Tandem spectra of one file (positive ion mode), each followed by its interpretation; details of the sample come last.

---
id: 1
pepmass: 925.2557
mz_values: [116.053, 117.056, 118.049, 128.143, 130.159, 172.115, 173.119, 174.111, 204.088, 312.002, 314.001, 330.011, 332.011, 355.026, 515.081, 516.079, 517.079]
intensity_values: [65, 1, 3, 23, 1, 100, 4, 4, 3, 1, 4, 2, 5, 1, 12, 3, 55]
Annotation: Unassigned. Elutes at 515 s.

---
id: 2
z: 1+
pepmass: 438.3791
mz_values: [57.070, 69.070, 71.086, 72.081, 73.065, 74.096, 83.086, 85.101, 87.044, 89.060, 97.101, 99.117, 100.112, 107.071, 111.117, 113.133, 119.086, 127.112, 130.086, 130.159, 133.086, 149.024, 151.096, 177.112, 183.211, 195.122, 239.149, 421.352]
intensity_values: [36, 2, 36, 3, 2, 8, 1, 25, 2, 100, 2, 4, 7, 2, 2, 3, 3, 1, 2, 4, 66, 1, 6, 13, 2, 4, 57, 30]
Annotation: Likely formula C23H48O6 ([M+NH4]+, ion C23H52NO6+). Likely class: Organooxygen compounds. (p = 0.99). Elutes at 521 s.
Assigned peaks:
57.070 C4H9+
71.086 C5H11+
85.101 C6H13+
99.117 C7H15+
151.096 C6H15O4+
195.122 C8H19O5+
239.149 C10H23O6+
421.352 C23H49O6+ (NH3 lost)
Possible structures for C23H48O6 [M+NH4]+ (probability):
2-[2-[2-[2-(2-tridecoxyethoxy)ethoxy]ethoxy]ethoxy]ethanol, CCCCCCCCCCCCCOCCOCCOCCOCCOCCO, p=0.30
something else, p=0.70

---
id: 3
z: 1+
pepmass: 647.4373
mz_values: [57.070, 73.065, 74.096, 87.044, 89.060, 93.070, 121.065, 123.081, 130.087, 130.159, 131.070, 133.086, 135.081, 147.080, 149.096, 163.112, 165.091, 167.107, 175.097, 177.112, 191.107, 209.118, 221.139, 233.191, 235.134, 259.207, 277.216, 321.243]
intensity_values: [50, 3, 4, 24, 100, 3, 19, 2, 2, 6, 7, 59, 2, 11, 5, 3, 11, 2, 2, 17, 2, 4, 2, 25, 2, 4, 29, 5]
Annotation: The ion is C34H63O11+. Likely class: Benzene and substituted derivatives. (p = 0.93). Elutes at 493 s.
Assigned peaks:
57.070 C4H9+
87.044 C4H7O2+
89.060 C4H9O2+
121.065 C8H9O+
131.070 C6H11O3+
133.086 C6H13O3+
147.080 C10H11O+
149.096 C10H13O+
165.091 C10H13O2+
177.112 C8H17O4+
209.118 C12H17O3+
233.191 C16H25O+
277.216 C18H29O2+
321.243 C20H33O3+

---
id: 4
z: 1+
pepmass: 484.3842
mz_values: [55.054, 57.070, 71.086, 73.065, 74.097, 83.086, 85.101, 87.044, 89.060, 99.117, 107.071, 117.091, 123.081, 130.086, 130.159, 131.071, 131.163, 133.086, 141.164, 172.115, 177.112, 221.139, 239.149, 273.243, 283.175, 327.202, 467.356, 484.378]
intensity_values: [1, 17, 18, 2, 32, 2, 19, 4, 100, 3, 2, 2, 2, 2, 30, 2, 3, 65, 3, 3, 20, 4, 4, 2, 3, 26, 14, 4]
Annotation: The ion is C24H54NO8+. Likely class: Organooxygen compounds. (p = 1.00). Elutes at 486 s.
Assigned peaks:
57.070 C4H9+
71.086 C5H11+
85.101 C6H13+
89.060 C4H9O2+
133.086 C6H13O3+
177.112 C8H17O4+
221.139 C10H21O5+
327.202 C14H31O8+

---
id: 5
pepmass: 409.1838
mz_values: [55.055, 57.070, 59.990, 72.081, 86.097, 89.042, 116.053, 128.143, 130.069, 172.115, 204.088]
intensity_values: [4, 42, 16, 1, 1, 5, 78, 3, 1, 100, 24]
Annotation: Unassigned. Elutes at 529 s.

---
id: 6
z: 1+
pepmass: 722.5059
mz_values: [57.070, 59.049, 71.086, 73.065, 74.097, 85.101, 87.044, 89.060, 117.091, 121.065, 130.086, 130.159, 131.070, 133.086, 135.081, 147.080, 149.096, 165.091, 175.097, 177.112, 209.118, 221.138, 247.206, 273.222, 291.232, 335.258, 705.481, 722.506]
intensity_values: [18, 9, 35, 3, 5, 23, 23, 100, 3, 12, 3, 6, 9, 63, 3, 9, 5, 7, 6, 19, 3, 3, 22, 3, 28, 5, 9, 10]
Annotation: The ion is C37H72NO12+. Likely class: Phenol ethers. (p = 0.98). Elutes at 527 s.
Assigned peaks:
57.070 C4H9+
59.049 C3H7O+
71.086 C5H11+
85.101 C6H13+
87.044 C4H7O2+
89.060 C4H9O2+
121.065 C8H9O+
131.070 C6H11O3+
133.086 C6H13O3+
147.080 C10H11O+
149.096 C10H13O+
165.091 C10H13O2+
175.097 C8H15O4+
177.112 C8H17O4+
247.206 C17H27O+
291.232 C19H31O2+
335.258 C21H35O3+
705.481 C37H69O12+ (NH3 lost)
722.506 C37H72NO12+ precursor

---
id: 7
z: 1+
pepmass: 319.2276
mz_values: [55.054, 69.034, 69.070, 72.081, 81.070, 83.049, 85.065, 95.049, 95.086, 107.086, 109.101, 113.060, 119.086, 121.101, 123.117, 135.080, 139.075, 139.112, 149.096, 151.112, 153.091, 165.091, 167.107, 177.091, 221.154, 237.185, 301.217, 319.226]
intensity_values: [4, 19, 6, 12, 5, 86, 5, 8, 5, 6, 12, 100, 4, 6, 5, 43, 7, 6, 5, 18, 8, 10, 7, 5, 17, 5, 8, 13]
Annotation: The ion is C20H31O3+. Likely class: Prenol lipids. (p = 1.00). Elutes at 456 s.
Assigned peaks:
55.054 C4H7+
69.034 C4H5O+
69.070 C5H9+
81.070 C6H9+
83.049 C5H7O+
85.065 C5H9O+
95.049 C6H7O+
95.086 C7H11+
107.086 C8H11+
109.101 C8H13+
113.060 C6H9O2+
121.101 C9H13+
123.117 C9H15+
135.080 C9H11O+
139.075 C8H11O2+
139.112 C9H15O+
149.096 C10H13O+
151.112 C10H15O+
153.091 C9H13O2+
165.091 C10H13O2+
167.107 C10H15O2+
177.091 C11H13O2+
221.154 C14H21O2+ (C6H10O lost)
237.185 C15H25O2+ (C5H6O lost)
301.217 C20H29O2+ (H2O lost)
319.226 C20H31O3+ precursor

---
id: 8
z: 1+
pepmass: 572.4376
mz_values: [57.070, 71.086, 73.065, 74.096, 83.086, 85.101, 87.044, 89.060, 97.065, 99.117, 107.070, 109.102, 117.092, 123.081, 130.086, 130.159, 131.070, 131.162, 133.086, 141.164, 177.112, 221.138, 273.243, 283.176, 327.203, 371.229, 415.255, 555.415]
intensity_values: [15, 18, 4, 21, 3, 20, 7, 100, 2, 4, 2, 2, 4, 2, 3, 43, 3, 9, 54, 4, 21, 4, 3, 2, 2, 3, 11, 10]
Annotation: The ion is C28H62NO10+. Likely class: Organooxygen compounds. (p = 1.00). Elutes at 484 s.
Assigned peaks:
57.070 C4H9+
71.086 C5H11+
85.101 C6H13+
87.044 C4H7O2+
89.060 C4H9O2+
133.086 C6H13O3+
141.164 C10H21+
177.112 C8H17O4+
415.255 C18H39O10+

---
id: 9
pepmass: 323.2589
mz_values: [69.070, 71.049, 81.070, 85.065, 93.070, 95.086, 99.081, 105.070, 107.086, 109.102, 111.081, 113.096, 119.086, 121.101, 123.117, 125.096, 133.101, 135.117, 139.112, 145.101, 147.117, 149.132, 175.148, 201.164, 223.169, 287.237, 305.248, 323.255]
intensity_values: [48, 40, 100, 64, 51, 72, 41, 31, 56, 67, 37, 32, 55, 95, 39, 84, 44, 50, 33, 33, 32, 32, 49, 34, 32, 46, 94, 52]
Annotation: Unknown. Elutes at 462 s.

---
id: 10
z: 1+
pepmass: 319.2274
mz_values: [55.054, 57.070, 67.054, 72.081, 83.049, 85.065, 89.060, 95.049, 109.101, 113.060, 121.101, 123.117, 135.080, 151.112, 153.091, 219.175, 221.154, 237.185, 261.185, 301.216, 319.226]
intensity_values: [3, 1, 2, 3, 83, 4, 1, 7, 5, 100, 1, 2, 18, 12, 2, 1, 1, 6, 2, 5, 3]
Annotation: The ion is C20H31O3+. Likely class: Prenol lipids. (p = 1.00). Elutes at 522 s.
Assigned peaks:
83.049 C5H7O+
95.049 C6H7O+
109.101 C8H13+
113.060 C6H9O2+
135.080 C9H11O+
151.112 C10H15O+
237.185 C15H25O2+ (C5H6O lost)
301.216 C20H29O2+ (H2O lost)
319.226 C20H31O3+ precursor

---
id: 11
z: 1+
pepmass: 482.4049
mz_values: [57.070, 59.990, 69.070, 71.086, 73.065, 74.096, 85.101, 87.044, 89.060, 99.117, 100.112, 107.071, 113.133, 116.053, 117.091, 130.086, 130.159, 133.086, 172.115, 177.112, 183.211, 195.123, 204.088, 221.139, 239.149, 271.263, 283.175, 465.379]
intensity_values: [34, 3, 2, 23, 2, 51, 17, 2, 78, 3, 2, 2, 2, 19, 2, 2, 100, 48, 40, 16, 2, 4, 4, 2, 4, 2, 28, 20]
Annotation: The ion is C25H56NO7+. Likely class: Organooxygen compounds. (p = 0.97). Elutes at 493 s.
Assigned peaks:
57.070 C4H9+
71.086 C5H11+
85.101 C6H13+
283.175 C12H27O7+
465.379 C25H53O7+ (NH3 lost)

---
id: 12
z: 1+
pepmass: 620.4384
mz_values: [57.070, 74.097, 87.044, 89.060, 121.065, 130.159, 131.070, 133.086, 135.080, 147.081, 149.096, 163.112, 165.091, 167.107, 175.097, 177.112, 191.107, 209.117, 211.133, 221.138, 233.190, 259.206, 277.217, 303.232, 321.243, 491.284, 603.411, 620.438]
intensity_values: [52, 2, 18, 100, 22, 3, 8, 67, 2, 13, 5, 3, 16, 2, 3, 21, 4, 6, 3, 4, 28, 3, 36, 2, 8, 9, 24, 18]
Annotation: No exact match. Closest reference: Nonoxynol-9, CCCCCCCCCc1ccc(OCCOCCOCCOCCOCCOCCOCCOCCOCCO)cc1 ([M+NH4]+ 634.4525), shifted by -14.0157 (-CH2). So [M+NH4]+ of C32H58O10. Probably one CH2 fewer (demethylated form or lower homolog); the site is not known. The scaffold is a hypothesis. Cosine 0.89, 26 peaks. Elutes at 460 s.
Assigned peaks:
57.070 C4H9+
87.044 C4H7O2+
89.060 C4H9O2+
121.065 C8H9O+
131.070 C6H11O3+
133.086 C6H13O3+
135.080 C9H11O+
147.081 C10H11O+
149.096 C10H13O+
163.112 C11H15O+
165.091 C10H13O2+
175.097 C8H15O4+
177.112 C8H17O4+
191.107 C12H15O2+
209.117 C12H17O3+
211.133 C12H19O3+
221.138 C10H21O5+
233.190 C16H25O+
259.206 C18H27O+
277.217 C18H29O2+
321.243 C20H33O3+
491.284 C24H43O10+
603.411 C32H59O10+ (NH3 lost)
620.438 C32H62NO10+ precursor

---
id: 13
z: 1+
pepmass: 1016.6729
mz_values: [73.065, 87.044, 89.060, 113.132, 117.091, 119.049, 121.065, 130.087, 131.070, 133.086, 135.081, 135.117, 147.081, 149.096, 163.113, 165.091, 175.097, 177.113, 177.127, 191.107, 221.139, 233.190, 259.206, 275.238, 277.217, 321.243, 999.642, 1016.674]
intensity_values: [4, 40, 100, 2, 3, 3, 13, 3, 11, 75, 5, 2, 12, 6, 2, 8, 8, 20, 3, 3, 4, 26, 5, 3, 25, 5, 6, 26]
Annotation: Likely formula C50H94O19 ([M+NH4]+, ion C50H98NO19+). Likely class: Benzene and substituted derivatives. (p = 0.91). Elutes at 480 s.
Assigned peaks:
87.044 C4H7O2+
89.060 C4H9O2+
121.065 C8H9O+
131.070 C6H11O3+
133.086 C6H13O3+
135.081 C9H11O+
147.081 C10H11O+
149.096 C10H13O+
165.091 C10H13O2+
175.097 C8H15O4+
177.113 C8H17O4+
221.139 C10H21O5+
233.190 C16H25O+
259.206 C18H27O+
277.217 C18H29O2+
321.243 C20H33O3+
1016.674 C50H98NO19+ precursor
Possible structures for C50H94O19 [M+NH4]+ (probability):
CC(C)(C)CC(C)(C)c1ccc(OCCOCCOCCOCCOCCOCCOCCOCCOCCOCCOCCOCCOCCOCCOCCOCCOCCOCCO)cc1, p=0.48
CCCCCCCCc1ccc(OCCOCCOCCOCCOCCOCCOCCOCCOCCOCCOCCOCCOCCOCCOCCOCCOCCOCCO)cc1, p=0.21
something else, p=0.31

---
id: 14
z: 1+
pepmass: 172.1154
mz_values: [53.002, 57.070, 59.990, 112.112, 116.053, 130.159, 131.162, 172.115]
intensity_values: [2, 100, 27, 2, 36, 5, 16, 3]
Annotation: Likely formula C9H17NS ([M+H]+, ion C9H18NS+). (p = 0.97). Elutes at 514 s.
Assigned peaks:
57.070 C4H9+
59.990 CH2NS+
116.053 C5H10NS+ (C4H8 lost)
172.115 C9H18NS+ precursor
Possible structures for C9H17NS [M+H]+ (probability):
1-isothiocyanato-2,4,4-trimethylpentane, CC(CN=C=S)CC(C)(C)C, p=0.14
CC(C)CCCCCN=C=S (in silico), p=0.07
1-isothiocyanatooctane, CCCCCCCCN=C=S, p=0.05
something else, p=0.74

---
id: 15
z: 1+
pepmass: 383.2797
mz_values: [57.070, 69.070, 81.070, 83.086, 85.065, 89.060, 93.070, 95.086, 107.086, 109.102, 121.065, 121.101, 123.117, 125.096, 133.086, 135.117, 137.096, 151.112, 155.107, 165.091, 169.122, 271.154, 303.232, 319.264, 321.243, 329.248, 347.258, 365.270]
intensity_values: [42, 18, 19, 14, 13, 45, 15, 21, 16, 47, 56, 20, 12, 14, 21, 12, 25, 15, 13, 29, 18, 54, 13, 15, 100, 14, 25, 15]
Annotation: The ion is C22H39O5+. (p = 1.00). Elutes at 459 s.
Assigned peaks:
57.070 C4H9+
69.070 C5H9+
81.070 C6H9+
83.086 C6H11+
85.065 C5H9O+
93.070 C7H9+
95.086 C7H11+
107.086 C8H11+
109.102 C8H13+
121.065 C8H9O+
121.101 C9H13+
123.117 C9H15+
125.096 C8H13O+
135.117 C10H15+
137.096 C9H13O+
151.112 C10H15O+
155.107 C9H15O2+
165.091 C10H13O2+
169.122 C10H17O2+
271.154 C14H23O5+
303.232 C20H31O2+ (C2H8O3 lost)
319.264 C21H35O2+ (CH2O2 + H2O lost)
321.243 C20H33O3+ (C2H6O2 lost)
329.248 C22H33O2+ (3 H2O lost)
347.258 C22H35O3+ (2 H2O lost)
365.270 C22H37O4+ (H2O lost)

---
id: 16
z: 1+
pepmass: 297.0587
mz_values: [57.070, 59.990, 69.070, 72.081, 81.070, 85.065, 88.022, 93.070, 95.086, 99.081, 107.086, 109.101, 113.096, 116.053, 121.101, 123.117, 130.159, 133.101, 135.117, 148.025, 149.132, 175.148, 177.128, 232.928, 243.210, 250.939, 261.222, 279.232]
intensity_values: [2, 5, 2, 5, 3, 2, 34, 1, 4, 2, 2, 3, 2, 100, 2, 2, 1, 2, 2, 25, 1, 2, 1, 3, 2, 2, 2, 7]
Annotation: Putatively Disulfiram (C10H20N2S4, [M+H]+): CCN(CC)C(=S)SSC(=S)N(CC)CC. (Organic nitrogen compounds / Organonitrogen compounds). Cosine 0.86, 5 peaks. Elutes at 525 s.

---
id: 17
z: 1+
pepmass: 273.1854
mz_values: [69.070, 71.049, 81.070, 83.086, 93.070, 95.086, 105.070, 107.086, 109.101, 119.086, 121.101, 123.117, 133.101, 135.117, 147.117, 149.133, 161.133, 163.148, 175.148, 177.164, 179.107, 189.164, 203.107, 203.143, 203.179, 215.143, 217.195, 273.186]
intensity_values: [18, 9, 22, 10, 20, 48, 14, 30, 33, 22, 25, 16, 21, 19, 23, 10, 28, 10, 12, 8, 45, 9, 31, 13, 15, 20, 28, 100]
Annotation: The ion is C18H25O2+. (p = 0.99). Elutes at 458 s.
Assigned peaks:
69.070 C5H9+
71.049 C4H7O+
81.070 C6H9+
83.086 C6H11+
93.070 C7H9+
95.086 C7H11+
105.070 C8H9+
107.086 C8H11+
109.101 C8H13+
119.086 C9H11+
121.101 C9H13+
123.117 C9H15+
133.101 C10H13+
135.117 C10H15+
147.117 C11H15+
149.133 C11H17+
161.133 C12H17+
163.148 C12H19+
175.148 C13H19+ (C5H6O2 lost)
177.164 C13H21+ (C5H4O2 lost)
179.107 C11H15O2+ (C7H10 lost)
189.164 C14H21+ (C4H4O2 lost)
203.107 C13H15O2+ (C5H10 lost)
203.143 C14H19O+ (C4H6O lost)
203.179 C15H23+ (C3H2O2 lost)
215.143 C15H19O+ (C3H6O lost)
217.195 C16H25+ (C2O2 lost)
273.186 C18H25O2+ precursor

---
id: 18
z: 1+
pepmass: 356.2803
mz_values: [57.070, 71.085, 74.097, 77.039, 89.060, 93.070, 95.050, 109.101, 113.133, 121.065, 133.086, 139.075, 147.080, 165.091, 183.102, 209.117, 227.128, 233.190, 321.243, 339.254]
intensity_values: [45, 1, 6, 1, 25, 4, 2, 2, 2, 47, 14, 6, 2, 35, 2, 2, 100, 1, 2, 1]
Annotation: The ion is C20H38NO4+. Likely class: Benzene and substituted derivatives. (p = 1.00). Elutes at 469 s.
Assigned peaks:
57.070 C4H9+
121.065 C8H9O+
139.075 C8H11O2+
165.091 C10H13O2+
227.128 C12H19O4+

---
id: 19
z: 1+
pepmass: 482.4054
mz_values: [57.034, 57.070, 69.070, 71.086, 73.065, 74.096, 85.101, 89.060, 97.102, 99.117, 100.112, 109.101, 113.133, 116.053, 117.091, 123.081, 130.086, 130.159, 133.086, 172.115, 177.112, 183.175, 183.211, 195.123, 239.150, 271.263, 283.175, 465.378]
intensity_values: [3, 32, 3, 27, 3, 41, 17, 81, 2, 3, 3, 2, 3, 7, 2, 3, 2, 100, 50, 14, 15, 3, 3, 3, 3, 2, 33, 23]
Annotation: The ion is C25H56NO7+. (p = 0.97). Elutes at 455 s.
Assigned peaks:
57.070 C4H9+
71.086 C5H11+
85.101 C6H13+
283.175 C12H27O7+
465.378 C25H53O7+ (NH3 lost)

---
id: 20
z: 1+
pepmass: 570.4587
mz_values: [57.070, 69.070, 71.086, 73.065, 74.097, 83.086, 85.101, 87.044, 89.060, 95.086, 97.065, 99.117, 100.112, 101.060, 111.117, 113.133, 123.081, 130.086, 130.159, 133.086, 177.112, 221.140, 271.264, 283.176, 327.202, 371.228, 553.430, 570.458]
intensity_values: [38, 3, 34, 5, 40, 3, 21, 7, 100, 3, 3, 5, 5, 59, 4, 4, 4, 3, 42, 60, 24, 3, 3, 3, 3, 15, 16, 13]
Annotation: The ion is C29H64NO9+. (p = 1.00). Elutes at 469 s.
Assigned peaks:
57.070 C4H9+
71.086 C5H11+
73.065 C4H9O+
85.101 C6H13+
87.044 C4H7O2+
89.060 C4H9O2+
99.117 C7H15+
101.060 C5H9O2+
111.117 C8H15+
123.081 C8H11O+
133.086 C6H13O3+
177.112 C8H17O4+
371.228 C16H35O9+
553.430 C29H61O9+ (NH3 lost)
570.458 C29H64NO9+ precursor

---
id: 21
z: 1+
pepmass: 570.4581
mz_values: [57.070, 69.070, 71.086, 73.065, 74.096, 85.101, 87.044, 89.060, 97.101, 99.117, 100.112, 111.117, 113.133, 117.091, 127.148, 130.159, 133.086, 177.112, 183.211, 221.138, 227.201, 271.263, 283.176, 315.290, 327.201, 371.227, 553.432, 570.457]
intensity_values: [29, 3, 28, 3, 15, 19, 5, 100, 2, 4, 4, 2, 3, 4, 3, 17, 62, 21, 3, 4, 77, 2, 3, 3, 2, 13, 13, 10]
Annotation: The ion is C29H64NO9+. Likely class: Organooxygen compounds. (p = 0.98). Elutes at 520 s.
Assigned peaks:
57.070 C4H9+
71.086 C5H11+
85.101 C6H13+
87.044 C4H7O2+
89.060 C4H9O2+
133.086 C6H13O3+
177.112 C8H17O4+
221.138 C10H21O5+
227.201 C14H27O2+
371.227 C16H35O9+
553.432 C29H61O9+ (NH3 lost)
570.457 C29H64NO9+ precursor

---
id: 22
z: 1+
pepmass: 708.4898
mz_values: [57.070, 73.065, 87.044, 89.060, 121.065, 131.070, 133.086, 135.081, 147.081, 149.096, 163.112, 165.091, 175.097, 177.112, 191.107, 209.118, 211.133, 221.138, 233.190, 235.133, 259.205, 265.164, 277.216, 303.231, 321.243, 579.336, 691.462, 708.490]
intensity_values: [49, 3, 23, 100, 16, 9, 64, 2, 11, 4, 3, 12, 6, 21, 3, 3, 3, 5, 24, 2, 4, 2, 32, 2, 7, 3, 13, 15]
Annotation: Likely formula C36H66O12 ([M+NH4]+, ion C36H70NO12+). Likely class: Benzene and substituted derivatives. (p = 0.97). Elutes at 497 s.
Assigned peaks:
57.070 C4H9+
87.044 C4H7O2+
89.060 C4H9O2+
121.065 C8H9O+
131.070 C6H11O3+
133.086 C6H13O3+
147.081 C10H11O+
149.096 C10H13O+
165.091 C10H13O2+
175.097 C8H15O4+
177.112 C8H17O4+
221.138 C10H21O5+
233.190 C16H25O+
277.216 C18H29O2+
321.243 C20H33O3+
691.462 C36H67O12+ (NH3 lost)
708.490 C36H70NO12+ precursor
Possible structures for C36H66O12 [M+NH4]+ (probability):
Octoxynol-11, CC(C)(C)CC(C)(C)c1ccc(OCCOCCOCCOCCOCCOCCOCCOCCOCCOCCOCCO)cc1, p=0.62
CCCCCCCCc1ccc(OCCOCCOCCOCCOCCOCCOCCOCCOCCOCCOCCO)cc1, p=0.03
something else, p=0.35

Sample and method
Study organism: Cyanobacteria
Acquired on: Q Exactive
Preparation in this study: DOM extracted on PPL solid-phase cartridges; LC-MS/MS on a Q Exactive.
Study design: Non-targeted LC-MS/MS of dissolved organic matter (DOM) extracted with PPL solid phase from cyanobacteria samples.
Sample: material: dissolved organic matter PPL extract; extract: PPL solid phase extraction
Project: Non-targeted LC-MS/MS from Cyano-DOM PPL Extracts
